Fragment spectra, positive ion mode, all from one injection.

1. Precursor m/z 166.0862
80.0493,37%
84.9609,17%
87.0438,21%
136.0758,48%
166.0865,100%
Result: Ion formula C9H12NO2+; adduct and structure open. May be an in-source fragment.
Peaks: 80.0493 C5H6N+ (C4H6O2 lost) | 87.0438 C4H7O2+ (C5H5N lost) | 136.0758 C8H10NO+ (CH2O lost) | 166.0865 C9H12NO2+ precursor

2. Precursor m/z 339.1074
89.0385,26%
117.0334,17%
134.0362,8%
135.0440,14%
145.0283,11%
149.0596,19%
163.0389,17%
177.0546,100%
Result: Ion formula C16H19O8+; adduct and structure open.
Peaks: 89.0385 C7H5+ | 117.0334 C8H5O+ | 135.0440 C8H7O2+ | 145.0283 C9H5O2+ | 149.0596 C9H9O2+ | 163.0389 C9H7O3+ | 177.0546 C10H9O3+

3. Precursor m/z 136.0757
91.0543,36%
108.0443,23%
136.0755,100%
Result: Ion formula C8H10NO+; adduct and structure open. May be an in-source fragment.
Peaks: 91.0543 C7H7+ (CH3NO lost) | 108.0443 C6H6NO+ (C2H4 lost) | 136.0755 C8H10NO+ precursor

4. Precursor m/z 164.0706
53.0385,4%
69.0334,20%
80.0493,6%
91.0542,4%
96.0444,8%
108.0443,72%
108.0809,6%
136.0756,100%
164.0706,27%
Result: Ion formula C9H10NO2+; adduct and structure open.
Peaks: 53.0385 C4H5+ | 69.0334 C4H5O+ (C5H5NO lost) | 80.0493 C5H6N+ (C4H4O2 lost) | 91.0542 C7H7+ (C2H3NO2 lost) | 96.0444 C5H6NO+ (C4H4O lost) | 108.0443 C6H6NO+ (C3H4O lost) | 108.0809 C7H10N+ (C2O2 lost) | 136.0756 C8H10NO+ (CO lost) | 164.0706 C9H10NO2+ precursor

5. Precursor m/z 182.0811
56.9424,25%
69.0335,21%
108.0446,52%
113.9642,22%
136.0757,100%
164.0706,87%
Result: Ion C9H12NO3+, likely [M+H]+ of C9H11NO3; structure open.
Peaks: 69.0335 C4H5O+ | 108.0446 C6H6NO+ (C3H6O2 lost) | 136.0757 C8H10NO+ (CH2O2 lost) | 164.0706 C9H10NO2+ (H2O lost)

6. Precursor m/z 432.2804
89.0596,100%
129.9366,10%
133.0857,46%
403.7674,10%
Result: Ion formula C18H42NO10+; adduct and structure open.
Peaks: 89.0596 C4H9O2+ | 133.0857 C6H13O3+

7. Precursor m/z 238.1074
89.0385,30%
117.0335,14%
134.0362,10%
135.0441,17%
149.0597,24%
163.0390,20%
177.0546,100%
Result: Ion formula C12H16NO4+; adduct and structure open. Likely class: Cinnamic acids and derivatives.
Peaks: 89.0385 C7H5+ | 117.0335 C8H5O+ | 134.0362 C8H6O2+• | 135.0441 C8H7O2+ | 149.0597 C9H9O2+ (C3H7NO2 lost) | 163.0390 C9H7O3+ (C3H9NO lost) | 177.0546 C10H9O3+ (C2H7NO lost)

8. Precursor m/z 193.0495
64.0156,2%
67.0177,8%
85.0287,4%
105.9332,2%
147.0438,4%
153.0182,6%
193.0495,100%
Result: Ion formula C10H9O4+; adduct and structure open. Likely class: Benzopyrans.
Peaks: 67.0177 C4H3O+ | 85.0287 C4H5O2+ | 147.0438 C9H7O2+ (CH2O2 lost) | 153.0182 C7H5O4+ (C3H4 lost) | 193.0495 C10H9O4+ precursor

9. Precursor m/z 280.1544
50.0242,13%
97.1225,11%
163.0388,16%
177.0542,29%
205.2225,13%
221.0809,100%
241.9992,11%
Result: Ion formula C15H22NO4+; adduct and structure open.
Peaks: 163.0388 C9H7O3+ | 177.0542 C10H9O3+ | 221.0809 C12H13O4+ (C3H9N lost)

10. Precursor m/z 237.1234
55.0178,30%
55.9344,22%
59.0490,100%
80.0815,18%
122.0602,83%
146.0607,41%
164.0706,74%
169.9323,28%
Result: Ion formula C12H17N2O3+; adduct and structure open.
Peaks: 55.0178 C3H3O+ | 59.0490 C3H7O+ | 122.0602 C7H8NO+ | 146.0607 C9H8NO+ (C3H9NO2 lost) | 164.0706 C9H10NO2+ (C3H7NO lost)

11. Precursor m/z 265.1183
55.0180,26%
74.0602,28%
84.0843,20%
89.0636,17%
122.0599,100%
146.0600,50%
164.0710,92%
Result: Ion formula C13H17N2O4+; adduct and structure open.
Peaks: 55.0180 C3H3O+ | 74.0602 C3H8NO+ | 122.0599 C7H8NO+ | 146.0600 C9H8NO+ | 164.0710 C9H10NO2+

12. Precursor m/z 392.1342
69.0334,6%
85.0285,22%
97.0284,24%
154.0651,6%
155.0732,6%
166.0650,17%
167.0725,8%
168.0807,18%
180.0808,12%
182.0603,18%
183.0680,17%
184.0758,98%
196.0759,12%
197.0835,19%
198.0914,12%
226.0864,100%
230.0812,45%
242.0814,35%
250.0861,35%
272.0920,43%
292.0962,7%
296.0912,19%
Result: Level 4: C19H22NO8+.
Peaks: 69.0334 C4H5O+ | 85.0285 C4H5O2+ | 97.0284 C5H5O2+ | 154.0651 C11H8N+ | 166.0650 C12H8N+ | 168.0807 C12H10N+ | 180.0808 C13H10N+ | 182.0603 C12H8NO+ | 183.0680 C12H9NO+• | 184.0758 C12H10NO+ | 196.0759 C13H10NO+ | 197.0835 C13H11NO+• | 198.0914 C13H12NO+ | 226.0864 C14H12NO2+ | 230.0812 C13H12NO3+ | 242.0814 C14H12NO3+ | 250.0861 C16H12NO2+ | 272.0920 C15H14NO4+ | 292.0962 C18H14NO3+ | 296.0912 C17H14NO4+ (C2H8O4 lost)

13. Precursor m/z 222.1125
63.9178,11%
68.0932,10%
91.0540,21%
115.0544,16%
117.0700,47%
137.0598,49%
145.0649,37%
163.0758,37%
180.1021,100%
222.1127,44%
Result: Ion C12H16NO3+, likely [M+H]+ of C12H15NO3; structure open. Likely class: Tetrahydroisoquinolines.
Ranked candidates for C12H15NO3 [M+H]+: CC(=O)N1CCc2cc(O)c(O)cc2C1C (in silico) (0.14) | CC(=O)Oc1cc2c(cc1O)C(C)NCC2 (0.06) | other (0.80)
Peaks: 91.0540 C7H7+ | 115.0544 C9H7+ | 117.0700 C9H9+ | 137.0598 C8H9O2+ (C4H7NO lost) | 145.0649 C10H9O+ (C2H7NO2 lost) | 163.0758 C10H11O2+ (C2H5NO lost) | 180.1021 C10H14NO2+ (C2H2O lost) | 222.1127 C12H16NO3+ precursor

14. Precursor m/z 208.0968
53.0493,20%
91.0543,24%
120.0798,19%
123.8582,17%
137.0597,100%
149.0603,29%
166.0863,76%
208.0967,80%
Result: Ion C11H14NO3+, likely [M+H]+ of C11H13NO3; structure open. Likely class: Tetrahydroisoquinolines.
Ranked candidates for C11H13NO3 [M+H]+: 1-(6,7-dihydroxy-3,4-dihydro-1H-isoquinolin-2-yl)ethanone, CC(=O)N1CCc2cc(O)c(O)cc2C1 (0.48) | other (0.52)
Peaks: 91.0543 C7H7+ | 120.0798 C8H10N+ (C3H4O3 lost) | 137.0597 C8H9O2+ (C3H5NO lost) | 149.0603 C9H9O2+ (C2H5NO lost) | 166.0863 C9H12NO2+ (C2H2O lost) | 208.0967 C11H14NO3+ precursor

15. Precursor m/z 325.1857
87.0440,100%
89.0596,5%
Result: Ion C14H29O8+, likely [M+H]+ of C14H28O8; structure open.
Ranked candidates for C14H28O8 [M+H]+: formylmethyl hexaethylene glycol, O=CCOCCOCCOCCOCCOCCOCCO (0.18) | CCOC(=O)COCCOCCOCCOCCOCCO (0.04) | other (0.78)
Peaks: 87.0440 C4H7O2+ | 89.0596 C4H9O2+

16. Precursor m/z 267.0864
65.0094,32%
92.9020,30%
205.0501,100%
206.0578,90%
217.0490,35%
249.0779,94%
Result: Ion C13H15O6+, likely [M+H]+ of C13H14O6; structure open.
Peaks: 205.0501 C11H9O4+ (C2H6O2 lost) | 206.0578 C11H10O4+• | 217.0490 C12H9O4+ (CH6O2 lost)

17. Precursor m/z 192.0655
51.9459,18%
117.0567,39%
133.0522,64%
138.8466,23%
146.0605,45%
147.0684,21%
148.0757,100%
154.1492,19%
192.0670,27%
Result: Ion C10H10NO3+, likely [M+H]+ of C10H9NO3; structure open. Likely class: Indoles and derivatives.
Ranked candidates for C10H9NO3 [M+H]+: 5-Methoxy-1H-indole-3-carboxylic acid, COc1ccc2[nH]cc(C(=O)O)c2c1 (0.09) | 5-methoxyindole-1-carboxylic acid, COc1ccc2c(ccn2C(=O)O)c1 (0.04) | other (0.87)
Peaks: 117.0567 C8H7N+• | 133.0522 C8H7NO+• | 146.0605 C9H8NO+ (CH2O2 lost) | 147.0684 C9H9NO+• | 148.0757 C9H10NO+ (CO2 lost) | 192.0670 C10H10NO3+ precursor

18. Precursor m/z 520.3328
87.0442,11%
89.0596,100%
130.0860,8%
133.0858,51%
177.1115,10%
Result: Ion formula C22H50NO12+; adduct and structure open. Likely class: Organooxygen compounds.
Peaks: 87.0442 C4H7O2+ | 89.0596 C4H9O2+ | 133.0858 C6H13O3+ | 177.1115 C8H17O4+

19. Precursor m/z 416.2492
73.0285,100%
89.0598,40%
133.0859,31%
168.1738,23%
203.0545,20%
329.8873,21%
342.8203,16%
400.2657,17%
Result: Ion formula C17H38NO10+; adduct and structure open. Likely class: Carboxylic acids and derivatives.
Peaks: 73.0285 C3H5O2+ | 89.0598 C4H9O2+ | 133.0859 C6H13O3+ | 168.1738 C11H22N+ | 203.0545 C8H11O6+

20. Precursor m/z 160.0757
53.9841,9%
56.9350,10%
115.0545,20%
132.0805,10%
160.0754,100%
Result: Ion formula C10H10NO+; adduct and structure open. May be an in-source fragment.
Peaks: 115.0545 C9H7+ (CH3NO lost) | 132.0805 C9H10N+ (CO lost) | 160.0754 C10H10NO+ precursor
